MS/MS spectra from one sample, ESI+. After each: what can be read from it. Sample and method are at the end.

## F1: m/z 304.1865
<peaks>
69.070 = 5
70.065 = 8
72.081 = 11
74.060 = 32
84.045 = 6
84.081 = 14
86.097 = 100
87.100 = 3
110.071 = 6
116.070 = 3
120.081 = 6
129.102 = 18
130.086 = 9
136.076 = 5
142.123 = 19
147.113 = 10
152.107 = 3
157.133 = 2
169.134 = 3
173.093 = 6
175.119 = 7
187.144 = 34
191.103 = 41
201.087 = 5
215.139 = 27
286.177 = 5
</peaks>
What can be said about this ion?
C13H26N3O5+; most likely C13H25N3O5 as [M+H]+. No structure assigned. Estimated probability 0.99. Eluted at 1.3 min.
Candidates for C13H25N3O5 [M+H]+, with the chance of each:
- Ile-Thr-Ala, CCC(C)C(N)C(=O)NC(C(=O)NC(C)C(=O)O)C(C)O (0.45)
- Leu-Thr-Ala, CC(C)CC(N)C(=O)NC(C(=O)NC(C)C(=O)O)C(C)O (0.06)
- not listed (0.49)
Fragment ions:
- 69.070 = C5H9+
- 70.065 = C4H8N+
- 72.081 = C4H10N+
- 74.060 = C3H8NO+
- 84.045 = C4H6NO+
- 84.081 = C5H10N+
- 86.097 = C5H12N+
- 110.071 = C5H8N3+ (C8H18O5 lost)
- 120.081 = C8H10N+ (C5H16N2O5 lost)
- 130.086 = C6H12NO2+ (C7H14N2O3 lost)
- 136.076 = C8H10NO+ (C5H16N2O4 lost)
- 142.123 = C8H16NO+ (C5H10N2O4 lost)
- 147.113 = C6H15N2O2+ (C7H11NO3 lost)
- 173.093 = C7H13N2O3+ (C6H13NO2 lost)
- 187.144 = C9H19N2O2+ (C4H7NO3 lost)
- 191.103 = C7H15N2O4+ (C6H11NO lost)
- 201.087 = C8H13N2O4+ (C5H13NO lost)
- 215.139 = C10H19N2O3+ (C3H7NO2 lost)
- 286.177 = C13H24N3O4+ (H2O lost)

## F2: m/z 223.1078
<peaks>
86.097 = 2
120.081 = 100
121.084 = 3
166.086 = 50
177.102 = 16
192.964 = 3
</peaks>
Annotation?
C11H14N2O3, seen as [M+H]+. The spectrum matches Glycyl-L-phenylalanine, NCC(=O)NC(Cc1ccccc1)C(=O)O (MSI level 2). Eluted at 1.3 min.
Fragment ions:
- 120.081 = C8H10N+ phenylalanine immonium
- 166.086 = C9H12NO2+ (*NC(Cc1ccccc1)C(=O)O)
- 177.102 = C10H13N2O+ (CH2O2 lost)

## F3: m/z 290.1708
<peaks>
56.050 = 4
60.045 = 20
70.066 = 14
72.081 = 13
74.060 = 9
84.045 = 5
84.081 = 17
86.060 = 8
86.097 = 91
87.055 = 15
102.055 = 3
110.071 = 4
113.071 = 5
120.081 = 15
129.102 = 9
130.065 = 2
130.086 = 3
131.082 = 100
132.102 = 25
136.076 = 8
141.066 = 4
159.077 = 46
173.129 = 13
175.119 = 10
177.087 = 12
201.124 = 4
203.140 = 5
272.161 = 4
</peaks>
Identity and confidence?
C12H24N3O5+; most likely C12H23N3O5 as [M+H]+. No structure assigned. Estimated probability 0.96. Eluted at 1.3 min.
Candidates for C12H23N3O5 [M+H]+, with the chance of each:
- Gly-Thr-Leu, CC(C)CC(NC(=O)C(NC(=O)CN)C(C)O)C(=O)O (0.14)
- Gly-Thr-Ile, CCC(C)C(NC(=O)C(NC(=O)CN)C(C)O)C(=O)O (0.03)
- not listed (0.83)
Fragment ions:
- 60.045 = C2H6NO+
- 70.066 = C4H8N+
- 72.081 = C4H10N+
- 74.060 = C3H8NO+
- 84.045 = C4H6NO+
- 84.081 = C5H10N+
- 86.060 = C4H8NO+
- 86.097 = C5H12N+
- 87.055 = C3H7N2O+
- 113.071 = C5H9N2O+ (C7H15NO4 lost)
- 120.081 = C8H10N+ (C4H14N2O5 lost)
- 131.082 = C5H11N2O2+ (C7H13NO3 lost)
- 132.102 = C6H14NO2+ (C6H10N2O3 lost)
- 136.076 = C8H10NO+ (C4H14N2O4 lost)
- 141.066 = C6H9N2O2+ (C6H15NO3 lost)
- 159.077 = C6H11N2O3+ (C6H13NO2 lost)
- 173.129 = C8H17N2O2+ (C4H7NO3 lost)
- 177.087 = C6H13N2O4+ (C6H11NO lost)
- 201.124 = C9H17N2O3+ (C3H7NO2 lost)
- 203.140 = C9H19N2O3+ (C3H5NO2 lost)

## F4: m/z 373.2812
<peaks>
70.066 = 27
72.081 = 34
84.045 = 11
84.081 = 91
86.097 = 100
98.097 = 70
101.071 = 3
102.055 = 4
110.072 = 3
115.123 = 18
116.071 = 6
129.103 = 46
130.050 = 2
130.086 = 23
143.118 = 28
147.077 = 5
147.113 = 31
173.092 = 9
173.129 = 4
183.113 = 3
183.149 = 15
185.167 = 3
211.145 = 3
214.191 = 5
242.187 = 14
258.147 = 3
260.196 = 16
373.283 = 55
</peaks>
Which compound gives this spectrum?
C18H37N4O4+; most likely C18H36N4O4 as [M+H]+. No structure assigned. Estimated probability 0.97. Eluted at 1.7 min.
Fragment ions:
- 70.066 = C4H8N+
- 72.081 = C4H10N+
- 84.045 = C4H6NO+
- 84.081 = C5H10N+
- 86.097 = C5H12N+
- 98.097 = C6H12N+
- 115.123 = C6H15N2+
- 116.071 = C5H10NO2+
- 130.086 = C6H12NO2+
- 143.118 = C7H15N2O+
- 147.077 = C5H11N2O3+
- 147.113 = C6H15N2O2+
- 173.092 = C7H13N2O3+
- 183.149 = C10H19N2O+ (C8H18N2O3 lost)
- 214.191 = C11H24N3O+ (C7H13NO3 lost)
- 242.187 = C12H24N3O2+ (C6H13NO2 lost)
- 260.196 = C12H26N3O3+ (C6H11NO lost)
- 373.283 = C18H37N4O4+ precursor

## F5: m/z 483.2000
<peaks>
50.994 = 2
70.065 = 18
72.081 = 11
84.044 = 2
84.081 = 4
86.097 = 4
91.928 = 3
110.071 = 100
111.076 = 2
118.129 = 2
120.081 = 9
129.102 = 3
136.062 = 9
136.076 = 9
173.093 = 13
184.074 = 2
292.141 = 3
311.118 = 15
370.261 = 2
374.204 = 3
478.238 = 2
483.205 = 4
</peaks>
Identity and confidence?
C20H31N6O6S+; most likely C20H30N6O6S as [M+H]+. No structure assigned. Estimated probability 0.98. Eluted at 2.1 min.
Candidates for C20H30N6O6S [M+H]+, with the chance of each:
- CSCCC(NC(C)=O)C(=O)NC(Cc1cnc[nH]1)C(=O)N1CCCC1C(=O)NCC(=O)O (in silico) (0.23)
- not listed (0.77)
Fragment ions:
- 70.065 = C4H8N+
- 72.081 = C4H10N+
- 110.071 = C5H8N3+
- 120.081 = C8H10N+
- 136.062 = C5H6N5+
- 136.076 = C8H10NO+
- 173.093 = C7H13N2O3+
- 311.118 = C13H19N4O3S+ (C7H12N2O3 lost)
- 483.205 = C20H31N6O6S+ precursor

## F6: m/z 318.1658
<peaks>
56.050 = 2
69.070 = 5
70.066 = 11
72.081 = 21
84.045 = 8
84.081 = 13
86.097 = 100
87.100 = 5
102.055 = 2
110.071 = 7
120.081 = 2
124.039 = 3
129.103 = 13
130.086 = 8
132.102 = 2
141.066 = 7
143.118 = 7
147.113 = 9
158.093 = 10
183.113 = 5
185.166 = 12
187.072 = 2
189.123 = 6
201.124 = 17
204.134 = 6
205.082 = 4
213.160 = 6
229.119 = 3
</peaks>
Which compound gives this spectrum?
C13H24N3O6+; most likely C13H23N3O6 as [M+H]+. No structure assigned. Estimated probability 0.96. Eluted at 1.2 min.
Fragment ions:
- 69.070 = C5H9+
- 70.066 = C4H8N+
- 72.081 = C4H10N+
- 84.045 = C4H6NO+
- 84.081 = C5H10N+
- 86.097 = C5H12N+
- 110.071 = C5H8N3+
- 130.086 = C6H12NO2+ (C7H12N2O4 lost)
- 141.066 = C6H9N2O2+ (C7H15NO4 lost)
- 143.118 = C7H15N2O+ (C6H9NO5 lost)
- 147.113 = C6H15N2O2+ (C7H9NO4 lost)
- 158.093 = C6H12N3O2+ (C7H12O4 lost)
- 183.113 = C9H15N2O2+ (C4H9NO4 lost)
- 185.166 = C10H21N2O+ (C3H3NO5 lost)
- 189.123 = C8H17N2O3+ (C5H7NO3 lost)
- 201.124 = C9H17N2O3+ (C4H7NO3 lost)
- 204.134 = C8H18N3O3+ (C5H6O3 lost)
- 205.082 = C7H13N2O5+ (C6H11NO lost)
- 213.160 = C11H21N2O2+ (C2H3NO4 lost)

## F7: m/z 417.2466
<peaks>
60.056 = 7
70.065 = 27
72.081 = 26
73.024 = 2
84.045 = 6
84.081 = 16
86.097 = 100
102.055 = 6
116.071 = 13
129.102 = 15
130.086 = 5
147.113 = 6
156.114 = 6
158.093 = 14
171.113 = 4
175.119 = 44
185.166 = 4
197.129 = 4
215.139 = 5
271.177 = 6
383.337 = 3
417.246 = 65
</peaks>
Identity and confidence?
C17H33N6O6+; most likely C17H32N6O6 as [M+H]+. No structure assigned. Estimated probability 0.96. Eluted at 1.6 min.
Fragment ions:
- 70.065 = C4H8N+
- 72.081 = C4H10N+
- 84.045 = C4H6NO+
- 84.081 = C5H10N+
- 86.097 = C5H12N+
- 102.055 = C4H8NO2+
- 116.071 = C5H10NO2+
- 130.086 = C6H12NO2+
- 147.113 = C6H15N2O2+
- 156.114 = C7H14N3O+
- 158.093 = C6H12N3O2+
- 171.113 = C8H15N2O2+
- 175.119 = C6H15N4O2+
- 185.166 = C10H21N2O+
- 197.129 = C10H17N2O2+
- 215.139 = C10H19N2O3+
- 271.177 = C12H23N4O3+ (C5H10N2O3 lost)
- 417.246 = C17H33N6O6+ precursor

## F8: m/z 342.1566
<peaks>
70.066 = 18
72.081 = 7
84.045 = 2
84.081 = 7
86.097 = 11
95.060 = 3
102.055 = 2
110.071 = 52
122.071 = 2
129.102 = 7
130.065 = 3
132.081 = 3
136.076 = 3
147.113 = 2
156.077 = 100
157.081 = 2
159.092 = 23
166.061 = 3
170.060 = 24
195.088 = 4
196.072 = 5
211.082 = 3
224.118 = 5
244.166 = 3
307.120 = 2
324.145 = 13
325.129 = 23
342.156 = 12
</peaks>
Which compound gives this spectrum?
The ion is C17H20N5O3+. Estimated probability 0.99. Eluted at 2.4 min.
Fragment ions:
- 70.066 = C4H8N+
- 72.081 = C4H10N+
- 84.081 = C5H10N+
- 86.097 = C5H12N+
- 110.071 = C5H8N3+
- 156.077 = C6H10N3O2+ (C11H10N2O lost)
- 159.092 = C10H11N2+ (C7H9N3O3 lost)
- 170.060 = C11H8NO+ (C6H12N4O2 lost)
- 195.088 = C8H11N4O2+ (C9H9NO lost)
- 196.072 = C8H10N3O3+ (C9H10N2 lost)
- 224.118 = C14H14N3+ (C3H6N2O3 lost)
- 324.145 = C17H18N5O2+ (H2O lost)
- 325.129 = C17H17N4O3+ (NH3 lost)
- 342.156 = C17H20N5O3+ precursor

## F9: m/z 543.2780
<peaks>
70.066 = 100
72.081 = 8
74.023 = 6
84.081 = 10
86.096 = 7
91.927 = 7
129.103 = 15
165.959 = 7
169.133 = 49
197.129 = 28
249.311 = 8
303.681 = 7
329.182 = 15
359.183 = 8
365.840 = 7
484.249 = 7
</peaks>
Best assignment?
C23H39N6O9+; most likely C23H38N6O9 as [M+H]+. No structure assigned. Estimated probability 0.94. Eluted at 2.0 min.
Candidates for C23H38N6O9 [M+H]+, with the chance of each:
- CC(C)C(N)C(=O)NC(CC(=O)O)C(=O)N1CCCC1C(=O)NC(C(=O)NC(CC(N)=O)C(=O)O)C(C)C (in silico) (0.20)
- not listed (0.80)
Fragment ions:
- 70.066 = C4H8N+
- 72.081 = C4H10N+
- 74.023 = C2H4NO2+
- 84.081 = C5H10N+
- 86.096 = C5H12N+
- 197.129 = C10H17N2O2+
- 359.183 = C16H27N2O7+ (C7H12N4O2 lost)

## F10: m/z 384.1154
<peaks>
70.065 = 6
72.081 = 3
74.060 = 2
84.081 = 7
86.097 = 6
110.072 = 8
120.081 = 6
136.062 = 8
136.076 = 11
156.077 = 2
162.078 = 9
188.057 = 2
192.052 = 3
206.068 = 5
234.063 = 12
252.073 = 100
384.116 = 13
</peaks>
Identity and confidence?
Tentative: S-N6-succinyladenosine (C14H17N5O8, [M+H]+), O=C(O)CC(Nc1ncnc2c1ncn2C1OC(CO)C(O)C1O)C(=O)O, or a close isomer. Eluted at 1.8 min.
Fragment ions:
- 136.062 = C5H6N5+
- 162.078 = C7H8N5+
- 188.057 = C8H6N5O+ (C6H12O7 lost)
- 192.052 = C7H6N5O2+ (C7H12O6 lost)
- 206.068 = C8H8N5O2+ (C6H10O6 lost)
- 234.063 = C9H8N5O3+ (C5H10O5 lost)
- 252.073 = C9H10N5O4+ (C5H8O4 lost)
- 384.116 = C14H18N5O8+ precursor

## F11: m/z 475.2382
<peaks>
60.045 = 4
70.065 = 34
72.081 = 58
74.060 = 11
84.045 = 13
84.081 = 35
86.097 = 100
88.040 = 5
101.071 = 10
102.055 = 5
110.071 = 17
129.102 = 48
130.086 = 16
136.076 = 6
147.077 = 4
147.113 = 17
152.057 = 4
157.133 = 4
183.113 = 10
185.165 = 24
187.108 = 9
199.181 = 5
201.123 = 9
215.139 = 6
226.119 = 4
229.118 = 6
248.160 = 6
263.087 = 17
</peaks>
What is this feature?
C20H35N4O9+; most likely C20H34N4O9 as [M+H]+. No structure assigned. Estimated probability 0.93. Eluted at 2.3 min.
Fragment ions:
- 60.045 = C2H6NO+
- 70.065 = C4H8N+
- 72.081 = C4H10N+
- 74.060 = C3H8NO+
- 84.045 = C4H6NO+
- 84.081 = C5H10N+
- 86.097 = C5H12N+
- 88.040 = C3H6NO2+
- 101.071 = C4H9N2O+
- 102.055 = C4H8NO2+
- 110.071 = C5H8N3+
- 130.086 = C6H12NO2+
- 136.076 = C8H10NO+
- 147.113 = C6H15N2O2+
- 183.113 = C9H15N2O2+
- 185.165 = C10H21N2O+
- 187.108 = C8H15N2O3+
- 199.181 = C11H23N2O+
- 201.123 = C9H17N2O3+
- 215.139 = C10H19N2O3+
- 226.119 = C10H16N3O3+
- 229.118 = C10H17N2O4+
- 248.160 = C10H22N3O4+
- 263.087 = C9H15N2O7+

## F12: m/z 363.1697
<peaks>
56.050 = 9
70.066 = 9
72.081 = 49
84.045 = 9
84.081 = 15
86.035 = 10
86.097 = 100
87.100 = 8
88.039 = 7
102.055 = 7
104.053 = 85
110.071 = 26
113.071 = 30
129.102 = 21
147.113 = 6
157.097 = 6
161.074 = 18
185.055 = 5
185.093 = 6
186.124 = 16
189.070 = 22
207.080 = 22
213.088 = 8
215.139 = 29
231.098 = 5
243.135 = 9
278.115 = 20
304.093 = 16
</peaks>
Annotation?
C14H27N4O5S+; most likely C14H26N4O5S as [M+H]+. No structure assigned. Estimated probability 0.96. Eluted at 1.4 min.
Candidates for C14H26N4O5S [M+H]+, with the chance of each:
- CSCCC(NC(=O)CNC(=O)C(N)C(C)C)C(=O)NCC(=O)O (in silico) (0.11)
- not listed (0.89)
Fragment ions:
- 56.050 = C3H6N+
- 70.066 = C4H8N+
- 72.081 = C4H10N+
- 84.045 = C4H6NO+
- 84.081 = C5H10N+
- 86.097 = C5H12N+
- 88.039 = C3H6NO2+
- 102.055 = C4H8NO2+
- 104.053 = C4H10NS+
- 110.071 = C5H8N3+
- 113.071 = C5H9N2O+
- 147.113 = C6H15N2O2+
- 157.097 = C7H13N2O2+
- 161.074 = C6H13N2OS+
- 185.055 = C7H9N2O4+ (C7H18N2OS lost)
- 185.093 = C8H13N2O3+ (C6H14N2O2S lost)
- 186.124 = C8H16N3O2+ (C6H11NO3S lost)
- 189.070 = C7H13N2O2S+ (C7H14N2O3 lost)
- 207.080 = C7H15N2O3S+ (C7H12N2O2 lost)
- 213.088 = C9H13N2O4+ (C5H14N2OS lost)
- 215.139 = C10H19N2O3+ (C4H8N2O2S lost)
- 231.098 = C9H15N2O5+ (C5H12N2S lost)
- 243.135 = C11H19N2O4+ (C3H8N2OS lost)

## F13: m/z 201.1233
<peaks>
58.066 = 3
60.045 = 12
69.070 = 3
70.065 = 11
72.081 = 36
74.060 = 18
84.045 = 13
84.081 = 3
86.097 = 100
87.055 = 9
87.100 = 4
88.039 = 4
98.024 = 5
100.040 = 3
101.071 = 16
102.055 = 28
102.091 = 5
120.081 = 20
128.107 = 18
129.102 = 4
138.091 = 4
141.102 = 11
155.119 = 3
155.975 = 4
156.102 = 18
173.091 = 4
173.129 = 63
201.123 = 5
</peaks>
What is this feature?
The ion is C9H17N2O3+. Estimated probability 1.00. Eluted at 2.1 min.
Fragment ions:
- 60.045 = C2H6NO+ (C7H11NO2 lost)
- 70.065 = C4H8N+ (C5H9NO3 lost)
- 72.081 = C4H10N+ (C5H7NO3 lost)
- 74.060 = C3H8NO+ (C6H9NO2 lost)
- 84.045 = C4H6NO+ (C5H11NO2 lost)
- 86.097 = C5H12N+ (C4H5NO3 lost)
- 87.055 = C3H7N2O+ (C6H10O2 lost)
- 88.039 = C3H6NO2+ (C6H11NO lost)
- 98.024 = C4H4NO2+ (C5H13NO lost)
- 101.071 = C4H9N2O+ (C5H8O2 lost)
- 102.055 = C4H8NO2+ (C5H9NO lost)
- 102.091 = C5H12NO+ (C4H5NO2 lost)
- 120.081 = C8H10N+ (CH7NO3 lost)
- 128.107 = C7H14NO+ (C2H3NO2 lost)
- 138.091 = C8H12NO+ (CH5NO2 lost)
- 141.102 = C7H13N2O+ (C2H4O2 lost)
- 156.102 = C8H14NO2+ (CH3NO lost)
- 173.129 = C8H17N2O2+ (CO lost)
- 201.123 = C9H17N2O3+ precursor

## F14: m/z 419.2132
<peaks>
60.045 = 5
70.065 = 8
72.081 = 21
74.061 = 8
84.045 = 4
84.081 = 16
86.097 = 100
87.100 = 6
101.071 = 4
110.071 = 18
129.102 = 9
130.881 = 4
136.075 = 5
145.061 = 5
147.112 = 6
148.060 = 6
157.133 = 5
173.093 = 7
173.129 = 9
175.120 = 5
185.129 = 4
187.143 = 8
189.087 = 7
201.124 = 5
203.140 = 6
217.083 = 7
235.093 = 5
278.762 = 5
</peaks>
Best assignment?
C17H31N4O8+; most likely C17H30N4O8 as [M+H]+. No structure assigned. Estimated probability 0.92. Eluted at 1.3 min.
Fragment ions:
- 60.045 = C2H6NO+
- 70.065 = C4H8N+
- 72.081 = C4H10N+
- 74.061 = C3H8NO+
- 84.045 = C4H6NO+
- 84.081 = C5H10N+
- 86.097 = C5H12N+
- 101.071 = C4H9N2O+
- 110.071 = C5H8N3+
- 136.075 = C8H10NO+
- 145.061 = C5H9N2O3+
- 147.112 = C6H15N2O2+
- 148.060 = C5H10NO4+
- 157.133 = C8H17N2O+
- 173.093 = C7H13N2O3+
- 173.129 = C8H17N2O2+
- 175.120 = C6H15N4O2+
- 185.129 = C9H17N2O2+
- 189.087 = C7H13N2O4+
- 201.124 = C9H17N2O3+
- 203.140 = C9H19N2O3+
- 217.083 = C8H13N2O5+
- 235.093 = C8H15N2O6+ (C9H16N2O2 lost)

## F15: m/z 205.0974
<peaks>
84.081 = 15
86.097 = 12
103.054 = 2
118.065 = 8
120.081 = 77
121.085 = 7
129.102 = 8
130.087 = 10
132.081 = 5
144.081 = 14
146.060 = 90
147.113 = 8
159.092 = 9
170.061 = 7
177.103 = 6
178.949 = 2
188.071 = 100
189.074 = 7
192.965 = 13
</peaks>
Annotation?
Level 3: C11H12N2O2 | [M+H]+ | Tryptophan or isomer | c1[nH]c2ccccc2c1CC(N)C(=O)O The isomer O=C(O)CNCc1c[nH]c2ccccc12 fits about as well. Eluted at 1.9 min.
Fragment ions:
- 118.065 = C8H8N+ (C3H5NO2 lost)
- 132.081 = C9H10N+ (C2H3NO2 lost)
- 144.081 = C10H10N+ (CH3NO2 lost)
- 146.060 = C9H8NO+ (C2H5NO lost)
- 159.092 = C10H11N2+ (CH2O2 lost)
- 170.061 = C11H8NO+ (H2O + NH3 lost)
- 188.071 = C11H10NO2+ (NH3 lost)

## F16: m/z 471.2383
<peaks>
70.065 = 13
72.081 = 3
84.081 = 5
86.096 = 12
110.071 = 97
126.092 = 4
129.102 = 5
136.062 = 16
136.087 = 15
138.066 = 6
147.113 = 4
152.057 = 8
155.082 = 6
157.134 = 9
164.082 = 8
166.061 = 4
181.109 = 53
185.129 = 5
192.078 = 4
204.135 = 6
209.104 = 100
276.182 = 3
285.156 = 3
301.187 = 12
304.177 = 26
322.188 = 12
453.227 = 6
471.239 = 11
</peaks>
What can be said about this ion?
C20H35N6O5S+; most likely C20H34N6O5S as [M+H]+. No structure assigned. Estimated probability 0.98. Eluted at 2.3 min.
Candidates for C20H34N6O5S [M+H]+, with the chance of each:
- CSCCC(NC(=O)C(CC(C)C)NC(=O)C(C)NC(=O)C(N)Cc1cnc[nH]1)C(=O)O (in silico) (0.10)
- CCC(C)C(NC(=O)C(C)NC(=O)C(N)Cc1cnc[nH]1)C(=O)NC(CCSC)C(=O)O (in silico) (0.05)
- not listed (0.85)
Fragment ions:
- 70.065 = C4H8N+
- 84.081 = C5H10N+
- 86.096 = C5H12N+
- 110.071 = C5H8N3+
- 126.092 = C7H12NO+
- 136.062 = C5H6N5+
- 136.087 = C7H10N3+
- 138.066 = C6H8N3O+
- 152.057 = C5H6N5O+
- 155.082 = C7H11N2O2+
- 157.134 = C8H17N2O+
- 164.082 = C8H10N3O+
- 181.109 = C8H13N4O+
- 185.129 = C9H17N2O2+
- 204.135 = C8H18N3O3+
- 209.104 = C9H13N4O2+
- 301.187 = C13H25N4O4+ (C7H10N2OS lost)
- 304.177 = C15H22N5O2+ (C5H13NO3S lost)
- 322.188 = C15H24N5O3+ (C5H11NO2S lost)
- 453.227 = C20H33N6O4S+ (H2O lost)
- 471.239 = C20H35N6O5S+ precursor

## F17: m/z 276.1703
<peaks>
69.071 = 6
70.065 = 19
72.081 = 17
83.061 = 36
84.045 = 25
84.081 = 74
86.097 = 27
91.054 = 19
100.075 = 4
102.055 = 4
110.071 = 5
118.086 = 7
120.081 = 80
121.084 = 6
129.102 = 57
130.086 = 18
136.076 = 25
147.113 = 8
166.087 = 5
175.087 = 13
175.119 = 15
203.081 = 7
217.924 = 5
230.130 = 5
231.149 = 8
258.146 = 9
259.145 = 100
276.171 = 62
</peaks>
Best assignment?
Ion formula probably C15H22N3O2+. Another ion of the same compound would help confirm this. Estimated probability 0.64. Eluted at 1.5 min.
Fragment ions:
- 69.071 = C5H9+
- 70.065 = C4H8N+
- 72.081 = C4H10N+
- 83.061 = C4H7N2+ (C11H15NO2 lost)
- 84.045 = C4H6NO+ (C11H16N2O lost)
- 84.081 = C5H10N+ (C10H12N2O2 lost)
- 86.097 = C5H12N+ (C10H10N2O2 lost)
- 91.054 = C7H7+ (C8H15N3O2 lost)
- 100.075 = C5H10NO+ (C10H12N2O lost)
- 102.055 = C4H8NO2+ (C11H14N2 lost)
- 110.071 = C5H8N3+ (C10H14O2 lost)
- 118.086 = C5H12NO2+ (C10H10N2 lost)
- 120.081 = C8H10N+ (C7H12N2O2 lost)
- 130.086 = C6H12NO2+ (C9H10N2 lost)
- 136.076 = C8H10NO+ (C7H12N2O lost)
- 147.113 = C6H15N2O2+ (C9H7N lost)
- 166.087 = C9H12NO2+ (C6H10N2 lost)
- 175.087 = C10H11N2O+ (C5H11NO lost)
- 203.081 = C11H11N2O2+ (C4H11N lost)
- 230.130 = C13H16N3O+ (C2H6O lost)
- 231.149 = C14H19N2O+ (CH3NO lost)
- 259.145 = C15H19N2O2+ (NH3 lost)
- 276.171 = C15H22N3O2+ precursor

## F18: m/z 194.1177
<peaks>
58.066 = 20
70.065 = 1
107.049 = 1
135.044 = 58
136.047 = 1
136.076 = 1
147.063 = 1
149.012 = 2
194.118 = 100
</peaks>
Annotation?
The ion is C11H16NO2+. Possibly formed in the source. Estimated probability 1.00. Eluted at 2.2 min.
Fragment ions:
- 58.066 = C3H8N+ (C8H8O2 lost)
- 135.044 = C8H7O2+ (C3H9N lost)
- 194.118 = C11H16NO2+ precursor

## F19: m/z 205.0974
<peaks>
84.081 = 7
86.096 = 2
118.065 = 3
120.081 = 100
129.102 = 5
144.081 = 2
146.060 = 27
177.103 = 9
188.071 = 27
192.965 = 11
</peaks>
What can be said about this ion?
The ion is C11H13N2O2+. Estimated probability 1.00. Eluted at 1.3 min.
Candidates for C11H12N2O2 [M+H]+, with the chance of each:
- O=C1CNC(=O)C(Cc2ccccc2)N1 (0.25)
- not listed (0.75)
Fragment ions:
- 84.081 = C5H10N+ (C6H3NO2 lost)
- 120.081 = C8H10N+ (C3H3NO2 lost)
- 146.060 = C9H8NO+ (C2H5NO lost)
- 177.103 = C10H13N2O+ (CO lost)
- 188.071 = C11H10NO2+ (NH3 lost)

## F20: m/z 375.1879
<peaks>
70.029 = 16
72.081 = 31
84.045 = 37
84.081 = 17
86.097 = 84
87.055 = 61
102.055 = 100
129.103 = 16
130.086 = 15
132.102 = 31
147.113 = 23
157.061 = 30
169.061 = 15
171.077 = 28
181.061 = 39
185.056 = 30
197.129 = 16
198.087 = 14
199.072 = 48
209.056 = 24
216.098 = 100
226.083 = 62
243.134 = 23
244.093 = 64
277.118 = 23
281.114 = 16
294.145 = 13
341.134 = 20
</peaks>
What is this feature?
C15H27N4O7+; most likely C15H26N4O7 as [M+H]+. No structure assigned. Estimated probability 0.97. Eluted at 1.6 min.
Candidates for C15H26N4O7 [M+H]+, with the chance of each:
- Asn-Glu-Ile, CCC(C)C(NC(=O)C(CCC(=O)O)NC(=O)C(N)CC(N)=O)C(=O)O (0.09)
- Asn-Glu-Leu, CC(C)CC(NC(=O)C(CCC(=O)O)NC(=O)C(N)CC(N)=O)C(=O)O (0.06)
- not listed (0.85)
Fragment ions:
- 70.029 = C3H4NO+
- 72.081 = C4H10N+
- 84.045 = C4H6NO+
- 84.081 = C5H10N+
- 86.097 = C5H12N+
- 87.055 = C3H7N2O+
- 102.055 = C4H8NO2+
- 130.086 = C6H12NO2+
- 132.102 = C6H14NO2+
- 147.113 = C6H15N2O2+
- 157.061 = C6H9N2O3+
- 169.061 = C7H9N2O3+
- 171.077 = C7H11N2O3+
- 181.061 = C8H9N2O3+ (C7H18N2O4 lost)
- 185.056 = C7H9N2O4+ (C8H18N2O3 lost)
- 197.129 = C10H17N2O2+ (C5H10N2O5 lost)
- 198.087 = C8H12N3O3+ (C7H15NO4 lost)
- 199.072 = C8H11N2O4+ (C7H16N2O3 lost)
- 216.098 = C8H14N3O4+ (C7H13NO3 lost)
- 226.083 = C9H12N3O4+ (C6H15NO3 lost)
- 243.134 = C11H19N2O4+ (C4H8N2O3 lost)
- 244.093 = C9H14N3O5+ (C6H13NO2 lost)
- 277.118 = C14H17N2O4+ (CH10N2O3 lost)
- 281.114 = C13H17N2O5+ (C2H10N2O2 lost)
- 294.145 = C14H20N3O4+ (CH7NO3 lost)

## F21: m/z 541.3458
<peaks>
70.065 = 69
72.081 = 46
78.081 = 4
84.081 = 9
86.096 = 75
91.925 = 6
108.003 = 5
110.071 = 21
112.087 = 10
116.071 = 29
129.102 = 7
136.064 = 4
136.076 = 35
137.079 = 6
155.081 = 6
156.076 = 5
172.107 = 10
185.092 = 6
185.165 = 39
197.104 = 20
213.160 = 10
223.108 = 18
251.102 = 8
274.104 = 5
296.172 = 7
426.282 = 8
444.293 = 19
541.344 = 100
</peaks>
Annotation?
C24H45N8O6+; most likely C24H44N8O6 as [M+H]+. No structure assigned. Likely class: Polypeptides. Estimated probability 0.98. Eluted at 2.3 min.
Fragment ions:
- 70.065 = C4H8N+
- 72.081 = C4H10N+
- 84.081 = C5H10N+
- 86.096 = C5H12N+
- 110.071 = C5H8N3+
- 112.087 = C5H10N3+
- 116.071 = C5H10NO2+
- 136.076 = C8H10NO+
- 155.081 = C7H11N2O2+
- 172.107 = C7H14N3O2+
- 185.092 = C8H13N2O3+
- 185.165 = C10H21N2O+
- 197.104 = C8H13N4O2+
- 213.160 = C11H21N2O2+
- 223.108 = C11H15N2O3+
- 251.102 = C12H15N2O4+
- 274.104 = C10H16N3O6+
- 296.172 = C13H22N5O3+
- 426.282 = C19H36N7O4+ (C5H9NO2 lost)
- 444.293 = C19H38N7O5+ (C5H7NO lost)
- 541.344 = C24H45N8O6+ precursor

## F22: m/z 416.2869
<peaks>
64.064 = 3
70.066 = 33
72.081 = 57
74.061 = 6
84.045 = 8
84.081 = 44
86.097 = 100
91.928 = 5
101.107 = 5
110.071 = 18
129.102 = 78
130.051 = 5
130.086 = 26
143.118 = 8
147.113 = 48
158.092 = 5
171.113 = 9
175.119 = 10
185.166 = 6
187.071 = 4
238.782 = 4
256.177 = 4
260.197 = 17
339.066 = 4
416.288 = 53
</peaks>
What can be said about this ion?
C19H38N5O5+; most likely C19H37N5O5 as [M+H]+. No structure assigned. Likely class: Polypeptides. Estimated probability 0.98. Eluted at 1.2 min.
Fragment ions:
- 70.066 = C4H8N+
- 72.081 = C4H10N+
- 74.061 = C3H8NO+
- 84.045 = C4H6NO+
- 84.081 = C5H10N+
- 86.097 = C5H12N+
- 101.107 = C5H13N2+
- 110.071 = C5H8N3+
- 130.051 = C5H8NO3+
- 130.086 = C6H12NO2+
- 143.118 = C7H15N2O+
- 147.113 = C6H15N2O2+
- 158.092 = C6H12N3O2+
- 171.113 = C8H15N2O2+
- 175.119 = C6H15N4O2+
- 185.166 = C10H21N2O+
- 187.071 = C7H11N2O4+
- 256.177 = C11H22N5O2+ (C8H16O3 lost)
- 260.197 = C12H26N3O3+ (C7H12N2O2 lost)
- 416.288 = C19H38N5O5+ precursor

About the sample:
Organism or sample type: Mus musculus
Acquired on: Q Exactive
Preparation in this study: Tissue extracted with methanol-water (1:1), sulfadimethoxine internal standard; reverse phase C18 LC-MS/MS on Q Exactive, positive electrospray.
Run details: extract: methanol-water (1:1); material: caecum; method: reverse phase C18, positive ESI, Q Exactive
Study: ABX 3D Mouse Plates 1-16
Accession: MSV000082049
